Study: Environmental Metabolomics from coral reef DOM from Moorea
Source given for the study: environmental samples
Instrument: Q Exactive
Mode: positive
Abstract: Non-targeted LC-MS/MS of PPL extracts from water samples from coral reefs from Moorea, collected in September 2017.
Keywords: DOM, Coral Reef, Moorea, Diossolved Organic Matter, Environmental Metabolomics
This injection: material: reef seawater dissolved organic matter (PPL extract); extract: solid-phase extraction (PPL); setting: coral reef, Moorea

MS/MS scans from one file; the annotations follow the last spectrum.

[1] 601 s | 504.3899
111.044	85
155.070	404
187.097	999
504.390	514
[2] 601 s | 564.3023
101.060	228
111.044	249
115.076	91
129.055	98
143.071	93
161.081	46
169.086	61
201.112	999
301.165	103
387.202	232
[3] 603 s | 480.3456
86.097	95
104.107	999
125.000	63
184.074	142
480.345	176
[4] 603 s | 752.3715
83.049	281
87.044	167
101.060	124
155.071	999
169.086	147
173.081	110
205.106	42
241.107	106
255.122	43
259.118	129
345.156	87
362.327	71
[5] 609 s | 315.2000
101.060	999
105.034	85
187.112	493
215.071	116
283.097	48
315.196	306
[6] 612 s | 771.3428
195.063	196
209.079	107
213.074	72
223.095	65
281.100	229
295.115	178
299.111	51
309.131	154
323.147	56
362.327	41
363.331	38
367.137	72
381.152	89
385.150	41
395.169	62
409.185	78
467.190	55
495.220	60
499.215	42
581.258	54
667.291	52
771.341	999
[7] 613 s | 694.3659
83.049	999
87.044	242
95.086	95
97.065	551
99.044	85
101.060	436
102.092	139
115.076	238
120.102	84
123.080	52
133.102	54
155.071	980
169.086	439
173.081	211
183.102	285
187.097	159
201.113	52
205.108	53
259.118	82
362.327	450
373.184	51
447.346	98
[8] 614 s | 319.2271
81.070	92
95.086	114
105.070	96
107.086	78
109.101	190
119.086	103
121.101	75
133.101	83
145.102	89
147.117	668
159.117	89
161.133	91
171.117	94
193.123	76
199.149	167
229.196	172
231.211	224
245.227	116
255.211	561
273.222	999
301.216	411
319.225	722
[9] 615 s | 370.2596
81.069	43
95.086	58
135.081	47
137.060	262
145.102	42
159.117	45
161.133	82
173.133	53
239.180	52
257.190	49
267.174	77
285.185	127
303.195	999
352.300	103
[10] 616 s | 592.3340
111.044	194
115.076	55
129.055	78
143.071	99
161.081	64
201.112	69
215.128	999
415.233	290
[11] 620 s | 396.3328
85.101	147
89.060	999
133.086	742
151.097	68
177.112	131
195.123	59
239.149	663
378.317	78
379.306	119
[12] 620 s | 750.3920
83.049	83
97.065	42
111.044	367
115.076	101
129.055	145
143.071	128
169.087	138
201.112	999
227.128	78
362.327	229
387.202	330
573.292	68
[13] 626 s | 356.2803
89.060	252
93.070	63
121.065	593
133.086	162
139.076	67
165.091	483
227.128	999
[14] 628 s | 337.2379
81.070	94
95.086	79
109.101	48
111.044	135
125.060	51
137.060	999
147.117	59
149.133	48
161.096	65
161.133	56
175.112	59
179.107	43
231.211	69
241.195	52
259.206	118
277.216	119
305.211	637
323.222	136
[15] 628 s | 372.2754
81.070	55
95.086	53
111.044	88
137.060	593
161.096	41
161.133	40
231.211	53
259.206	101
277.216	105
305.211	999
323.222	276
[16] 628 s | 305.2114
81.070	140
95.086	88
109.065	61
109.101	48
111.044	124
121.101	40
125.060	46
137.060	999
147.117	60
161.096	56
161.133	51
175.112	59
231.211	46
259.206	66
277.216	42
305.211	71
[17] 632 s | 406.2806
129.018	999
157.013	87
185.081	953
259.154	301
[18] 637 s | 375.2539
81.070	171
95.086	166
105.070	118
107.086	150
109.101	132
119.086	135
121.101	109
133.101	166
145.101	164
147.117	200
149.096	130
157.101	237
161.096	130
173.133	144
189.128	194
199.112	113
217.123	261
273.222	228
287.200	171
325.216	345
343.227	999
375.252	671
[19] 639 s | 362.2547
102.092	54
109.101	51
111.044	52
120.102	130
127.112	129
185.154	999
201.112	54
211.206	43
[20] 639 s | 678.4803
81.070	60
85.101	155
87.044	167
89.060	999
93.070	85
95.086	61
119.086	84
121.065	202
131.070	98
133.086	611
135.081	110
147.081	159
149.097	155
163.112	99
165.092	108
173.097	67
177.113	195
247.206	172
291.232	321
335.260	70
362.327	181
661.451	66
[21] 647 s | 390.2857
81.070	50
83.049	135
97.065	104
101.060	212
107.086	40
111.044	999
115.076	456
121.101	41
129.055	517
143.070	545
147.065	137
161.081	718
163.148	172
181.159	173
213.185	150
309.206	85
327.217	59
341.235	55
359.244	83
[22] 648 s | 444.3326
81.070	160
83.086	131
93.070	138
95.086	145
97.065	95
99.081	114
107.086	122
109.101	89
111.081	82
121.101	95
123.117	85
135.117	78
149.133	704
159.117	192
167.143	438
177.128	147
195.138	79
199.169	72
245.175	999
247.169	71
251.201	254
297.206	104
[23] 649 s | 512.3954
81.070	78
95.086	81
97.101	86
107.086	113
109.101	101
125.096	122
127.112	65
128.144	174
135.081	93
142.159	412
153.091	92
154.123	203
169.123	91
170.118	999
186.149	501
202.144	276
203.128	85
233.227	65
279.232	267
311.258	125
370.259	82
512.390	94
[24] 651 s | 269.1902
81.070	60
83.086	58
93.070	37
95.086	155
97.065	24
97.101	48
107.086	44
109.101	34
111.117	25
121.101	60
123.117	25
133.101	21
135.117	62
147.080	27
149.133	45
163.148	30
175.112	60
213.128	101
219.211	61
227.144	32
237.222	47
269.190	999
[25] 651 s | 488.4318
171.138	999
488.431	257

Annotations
1 (504.3899): Precursor ion composition C27H54NO7+; no structure assigned.
Fragment ions: 504.390: C27H54NO7+ precursor; 187.097: C9H15O4+; 155.070: C8H11O3+; 111.044: C6H7O2+
2 (564.3023): C26H46NO12+; most likely C26H42O12 as [M+NH4]+. No structure assigned. Likely class: Carboxylic acids and derivatives.
Fragment ions: 387.202: C19H31O8+; 301.165: C15H25O6+; 201.112: C10H17O4+; 169.086: C9H13O3+; 161.081: C7H13O4+; 143.071: C7H11O3+; 129.055: C6H9O3+; 115.076: C6H11O2+; 111.044: C6H7O2+; 101.060: C5H9O2+
3 (480.3456): Ion formula C24H51NO6P+; adduct and structure open. Likely class: Glycerophospholipids.
Fragment ions: 480.345: C24H51NO6P+ precursor; 184.074: C5H15NO4P+; 125.000: C2H6O4P+; 104.107: C5H14NO+; 86.097: C5H12N+
4 (752.3715): C34H58NO17+; most likely C34H54O17 as [M+NH4]+. No structure assigned. Likely class: Carboxylic acids and derivatives.
Ranked candidates for C34H54O17 [M+NH4]+: CCOC(=O)CC(C)OC(=O)CC(C)OC(=O)CC(C)OC(=O)CC(C)OC(=O)CC(C)OC(=O)CC(C)OC(=O)CC(C)OC(=O)CC(C)O (in silico), p=10%; not listed, p=90%
Fragment ions: 362.327: C20H44NO4+; 345.156: C16H25O8+; 259.118: C12H19O6+; 255.122: C13H19O5+; 241.107: C12H17O5+; 205.106: C9H17O5+; 173.081: C8H13O4+; 169.086: C9H13O3+; 155.071: C8H11O3+; 101.060: C5H9O2+; 87.044: C4H7O2+; 83.049: C5H7O+
5 (315.2000): No confident match or formula.
6 (771.3428): C35H56NaO17+; most likely C35H56O17 as [M+Na]+. No structure assigned.
Fragment ions: 771.341: C35H56NaO17+ precursor; 499.215: C22H36NaO11+; 495.220: C23H36NaO10+; 395.169: C18H28NaO8+; 385.150: C18H25O9+; 381.152: C17H26NaO8+; 367.137: C16H24NaO8+; 323.147: C15H24NaO6+; 309.131: C14H22NaO6+; 299.111: C12H20NaO7+; 295.115: C13H20NaO6+; 281.100: C12H18NaO6+; 223.095: C10H16NaO4+; 213.074: C8H14NaO5+; 209.079: C9H14NaO4+; 195.063: C8H12NaO4+
7 (694.3659): Ion formula C32H56NO15+; adduct and structure open. Likely class: Carboxylic acids and derivatives.
Fragment ions: 447.346: C28H47O4+; 362.327: C20H44NO4+; 259.118: C12H19O6+; 205.108: C9H17O5+; 201.113: C10H17O4+; 187.097: C9H15O4+; 183.102: C10H15O3+; 173.081: C8H13O4+; 169.086: C9H13O3+; 155.071: C8H11O3+; 133.102: C10H13+; 123.080: C8H11O+; 115.076: C6H11O2+; 101.060: C5H9O2+; 99.044: C5H7O2+; 97.065: C6H9O+; 95.086: C7H11+; 87.044: C4H7O2+; 83.049: C5H7O+
8 (319.2271): Ion formula C20H31O3+; adduct and structure open.
Fragment ions: 319.225: C20H31O3+ precursor; 301.216: C20H29O2+ (loss of H2O); 273.222: C19H29O+ (loss of CH2O2); 255.211: C19H27+ (loss of CH2O2 + H2O); 245.227: C18H29+ (loss of C2H2O3); 231.211: C17H27+ (loss of C3H4O3); 229.196: C17H25+ (loss of C3H6O3); 199.149: C15H19+; 193.123: C12H17O2+; 171.117: C13H15+; 161.133: C12H17+; 159.117: C12H15+; 147.117: C11H15+; 145.102: C11H13+; 133.101: C10H13+; 121.101: C9H13+; 119.086: C9H11+; 109.101: C8H13+; 107.086: C8H11+; 105.070: C8H9+; 95.086: C7H11+; 81.070: C6H9+
9 (370.2596): C20H36NO5+; most likely C20H32O5 as [M+NH4]+. No structure assigned.
Fragment ions: 303.195: C19H27O3+ (loss of CH9NO2); 285.185: C19H25O2+ (loss of CH11NO3); 267.174: C19H23O+; 257.190: C18H25O+; 239.180: C18H23+; 173.133: C13H17+; 161.133: C12H17+; 159.117: C12H15+; 145.102: C11H13+; 137.060: C8H9O2+; 135.081: C9H11O+; 95.086: C7H11+; 81.069: C6H9+
10 (592.3340): C28H50NO12+; most likely C28H46O12 as [M+NH4]+. No structure assigned.
Fragment ions: 415.233: C21H35O8+; 215.128: C11H19O4+; 201.112: C10H17O4+; 161.081: C7H13O4+; 143.071: C7H11O3+; 129.055: C6H9O3+; 115.076: C6H11O2+; 111.044: C6H7O2+
11 (396.3328): C20H46NO6+; most likely C20H42O6 as [M+NH4]+. No structure assigned. Likely class: Organooxygen compounds.
Ranked candidates for C20H42O6 [M+NH4]+: 2-[2-[2-[2-(2-decoxyethoxy)ethoxy]ethoxy]ethoxy]ethanol, CCCCCCCCCCOCCOCCOCCOCCOCCO, p=52%; CCCCC(C)CCCCOCCOCCOCCOCCOCCO, p=6%; CCCCCCC(C)CCOCCOCCOCCOCCOCCO, p=5%; CC(C)CCCCCCCOCCOCCOCCOCCOCCO, p=4%; CCCCCC(C)CCCOCCOCCOCCOCCOCCO, p=4%; not listed, p=29%
Fragment ions: 379.306: C20H43O6+ (loss of NH3); 239.149: C10H23O6+; 195.123: C8H19O5+; 177.112: C8H17O4+; 151.097: C6H15O4+; 133.086: C6H13O3+; 89.060: C4H9O2+; 85.101: C6H13+
12 (750.3920): Ion formula C35H60NO16+; adduct and structure open. Likely class: Carboxylic acids and derivatives.
Fragment ions: 573.292: C28H45O12+; 387.202: C19H31O8+; 362.327: C20H44NO4+; 227.128: C12H19O4+; 201.112: C10H17O4+; 169.087: C9H13O3+; 143.071: C7H11O3+; 129.055: C6H9O3+; 115.076: C6H11O2+; 111.044: C6H7O2+; 97.065: C6H9O+; 83.049: C5H7O+
13 (356.2803): Ion formula C20H38NO4+; adduct and structure open. Likely class: Benzene and substituted derivatives.
Fragment ions: 227.128: C12H19O4+; 165.091: C10H13O2+; 139.076: C8H11O2+; 121.065: C8H9O+; 93.070: C7H9+
14 (337.2379): Ion formula C20H33O4+; adduct and structure open.
Fragment ions: 323.222: C19H31O4+ (loss of CH2); 305.211: C19H29O3+ (loss of CH4O); 277.216: C18H29O2+ (loss of C2H4O2); 259.206: C18H27O+ (loss of C2H6O3); 241.195: C18H25+ (loss of C2H8O4); 231.211: C17H27+; 179.107: C11H15O2+; 175.112: C12H15O+; 161.133: C12H17+; 161.096: C11H13O+; 149.133: C11H17+; 147.117: C11H15+; 137.060: C8H9O2+; 125.060: C7H9O2+; 111.044: C6H7O2+; 109.101: C8H13+; 95.086: C7H11+; 81.070: C6H9+
15 (372.2754): C20H38NO5+; most likely C20H34O5 as [M+NH4]+. No structure assigned.
Ranked candidates for C20H34O5 [M+NH4]+: COC(=O)CCCCCCCCCCCCC1(O)OC(=O)C(C)=C1C, p=8%; COC1(CCCCCCCCCCCCC(=O)O)OC(=O)C(C)=C1C (in silico), p=7%; not listed, p=85%
Fragment ions: 323.222: C19H31O4+ (loss of CH7NO); 305.211: C19H29O3+ (loss of CH9NO2); 277.216: C18H29O2+ (loss of C2H9NO3); 259.206: C18H27O+; 231.211: C17H27+; 161.133: C12H17+; 161.096: C11H13O+; 137.060: C8H9O2+; 111.044: C6H7O2+; 95.086: C7H11+; 81.070: C6H9+
16 (305.2114): Ion formula C19H29O3+; adduct and structure open.
Fragment ions: 305.211: C19H29O3+ precursor; 277.216: C18H29O2+ (loss of CO); 259.206: C18H27O+ (loss of CH2O2); 231.211: C17H27+ (loss of C2H2O3); 175.112: C12H15O+; 161.133: C12H17+; 161.096: C11H13O+; 147.117: C11H15+; 137.060: C8H9O2+; 125.060: C7H9O2+; 121.101: C9H13+; 111.044: C6H7O2+; 109.101: C8H13+; 109.065: C7H9O+; 95.086: C7H11+; 81.070: C6H9+
17 (406.2806): C20H40NO7+; most likely C20H36O7 as [M+NH4]+. No structure assigned. Likely class: Carboxylic acids and derivatives.
Ranked candidates for C20H36O7 [M+NH4]+: CCCCCCOC(=O)C(O)(CC(=O)OCCCC)CC(=O)OCCCC, p=28%; CCCCCCOC(=O)CC(O)(CC(=O)OCCCC)C(=O)OCCCC (in silico), p=15%; tributyl 2-ethoxypropane-1,2,3-tricarboxylate, CCCCOC(=O)CC(CC(=O)OCCCC)(OCC)C(=O)OCCCC, p=4%; not listed, p=53%
Fragment ions: 259.154: C13H23O5+; 185.081: C9H13O4+; 157.013: C6H5O5+; 129.018: C5H5O4+
18 (375.2539): Ion formula C23H35O4+; adduct and structure open.
Fragment ions: 375.252: C23H35O4+ precursor; 343.227: C22H31O3+ (loss of CH4O); 325.216: C22H29O2+ (loss of CH6O2); 287.200: C19H27O2+ (loss of C4H8O2); 273.222: C19H29O+; 217.123: C14H17O2+; 199.112: C14H15O+; 189.128: C13H17O+; 173.133: C13H17+; 161.096: C11H13O+; 157.101: C12H13+; 149.096: C10H13O+; 147.117: C11H15+; 145.101: C11H13+; 133.101: C10H13+; 121.101: C9H13+; 119.086: C9H11+; 109.101: C8H13+; 107.086: C8H11+; 105.070: C8H9+; 95.086: C7H11+; 81.070: C6H9+
19 (362.2547): C18H36NO6+; most likely C18H32O6 as [M+NH4]+. No structure assigned. Likely class: Fatty Acyls.
Ranked candidates for C18H32O6 [M+NH4]+: CCCCCCCC(=O)OCC(C)OC(=O)CCCCCC(=O)O (in silico), p=12%; not listed, p=88%
Fragment ions: 211.206: C14H27O+; 201.112: C10H17O4+; 185.154: C11H21O2+; 127.112: C8H15O+; 111.044: C6H7O2+; 109.101: C8H13+
20 (678.4803): Ion formula C35H68NO11+; adduct and structure open.
Fragment ions: 661.451: C35H65O11+ (loss of NH3); 362.327: C20H44NO4+; 335.260: C21H35O3+; 291.232: C19H31O2+; 247.206: C17H27O+; 177.113: C8H17O4+; 173.097: C12H13O+; 165.092: C10H13O2+; 163.112: C11H15O+; 149.097: C10H13O+; 147.081: C10H11O+; 135.081: C9H11O+; 133.086: C6H13O3+; 131.070: C6H11O3+; 121.065: C8H9O+; 119.086: C9H11+; 95.086: C7H11+; 93.070: C7H9+; 89.060: C4H9O2+; 87.044: C4H7O2+; 85.101: C6H13+; 81.070: C6H9+
21 (390.2857): Ion formula C20H40NO6+; adduct and structure open. Likely class: Fatty Acyls.
Fragment ions: 359.244: C19H35O6+ (loss of CH5N); 327.217: C18H31O5+ (loss of C2H9NO); 309.206: C18H29O4+ (loss of C2H11NO2); 213.185: C13H25O2+; 181.159: C12H21O+; 163.148: C12H19+; 161.081: C7H13O4+; 147.065: C6H11O4+; 143.070: C7H11O3+; 129.055: C6H9O3+; 121.101: C9H13+; 115.076: C6H11O2+; 111.044: C6H7O2+; 107.086: C8H11+; 101.060: C5H9O2+; 97.065: C6H9O+; 83.049: C5H7O+; 81.070: C6H9+
22 (444.3326): Ion formula C24H46NO6+; adduct and structure open.
Fragment ions: 297.206: C17H29O4+; 251.201: C16H27O2+; 245.175: C13H25O4+; 199.169: C12H23O2+; 195.138: C12H19O2+; 177.128: C12H17O+; 167.143: C11H19O+; 159.117: C12H15+; 149.133: C11H17+; 135.117: C10H15+; 123.117: C9H15+; 121.101: C9H13+; 111.081: C7H11O+; 109.101: C8H13+; 107.086: C8H11+; 99.081: C6H11O+; 97.065: C6H9O+; 95.086: C7H11+; 93.070: C7H9+; 83.086: C6H11+; 81.070: C6H9+
23 (512.3954): Ion formula C29H54NO6+; adduct and structure open.
Fragment ions: 512.390: C29H54NO6+ precursor; 370.259: C20H36NO5+; 311.258: C19H35O3+; 279.232: C18H31O2+; 233.227: C17H29+; 203.128: C10H19O4+; 202.144: C10H20NO3+; 186.149: C10H20NO2+; 170.118: C9H16NO2+; 169.123: C10H17O2+; 154.123: C9H16NO+; 153.091: C9H13O2+; 142.159: C9H20N+; 135.081: C9H11O+; 128.144: C8H18N+; 127.112: C8H15O+; 125.096: C8H13O+; 109.101: C8H13+; 107.086: C8H11+; 97.101: C7H13+; 95.086: C7H11+; 81.070: C6H9+
24 (269.1902): Ion formula C19H25O+; adduct and structure open.
Fragment ions: 269.190: C19H25O+ precursor; 227.144: C16H19O+ (loss of C3H6); 213.128: C15H17O+ (loss of C4H8); 175.112: C12H15O+ (loss of C7H10); 163.148: C12H19+; 149.133: C11H17+; 147.080: C10H11O+; 135.117: C10H15+; 133.101: C10H13+; 123.117: C9H15+; 121.101: C9H13+; 111.117: C8H15+; 109.101: C8H13+; 107.086: C8H11+; 97.101: C7H13+; 97.065: C6H9O+; 95.086: C7H11+; 93.070: C7H9+; 83.086: C6H11+; 81.070: C6H9+
25 (488.4318): Ion formula probably C28H58NO5+.
Fragment ions: 488.431: C28H58NO5+ precursor; 171.138: C10H19O2+
